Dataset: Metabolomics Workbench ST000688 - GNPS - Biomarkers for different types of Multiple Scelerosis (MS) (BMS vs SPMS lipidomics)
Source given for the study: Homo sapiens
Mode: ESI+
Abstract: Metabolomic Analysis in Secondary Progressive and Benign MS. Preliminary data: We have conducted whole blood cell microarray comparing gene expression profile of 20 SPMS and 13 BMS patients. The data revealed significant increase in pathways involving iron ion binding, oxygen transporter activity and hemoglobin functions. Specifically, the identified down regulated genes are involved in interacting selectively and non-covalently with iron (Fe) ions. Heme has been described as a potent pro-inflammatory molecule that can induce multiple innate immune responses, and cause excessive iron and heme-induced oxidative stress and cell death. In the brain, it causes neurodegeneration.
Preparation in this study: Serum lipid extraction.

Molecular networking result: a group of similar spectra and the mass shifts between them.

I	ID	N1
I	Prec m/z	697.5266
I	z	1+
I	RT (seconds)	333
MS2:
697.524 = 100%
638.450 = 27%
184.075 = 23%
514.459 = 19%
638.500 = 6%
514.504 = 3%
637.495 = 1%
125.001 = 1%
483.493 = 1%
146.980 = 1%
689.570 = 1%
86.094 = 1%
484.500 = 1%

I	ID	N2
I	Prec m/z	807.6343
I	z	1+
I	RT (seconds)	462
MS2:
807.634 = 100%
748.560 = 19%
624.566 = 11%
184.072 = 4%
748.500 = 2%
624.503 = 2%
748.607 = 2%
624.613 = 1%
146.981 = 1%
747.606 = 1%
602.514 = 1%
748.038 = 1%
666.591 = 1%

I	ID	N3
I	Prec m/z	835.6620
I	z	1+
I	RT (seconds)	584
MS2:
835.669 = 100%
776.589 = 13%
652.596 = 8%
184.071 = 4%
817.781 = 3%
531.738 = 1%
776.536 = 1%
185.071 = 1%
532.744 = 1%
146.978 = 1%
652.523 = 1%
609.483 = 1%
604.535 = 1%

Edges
N1 to N2: +110.108, +C8H14
N2 to N3: +28.028, +C2H4

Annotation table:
N2: [M+Na]+ of SM 40:2;O2, C45H89N2O6P.
N1: C37H75N2NaO6P+; most likely C37H75N2O6P as [M+Na]+. No structure assigned. Confidence 0.91.
N3: [M+Na]+ of SM 42:2;O2, C47H93N2O6P. Confidence 0.92.
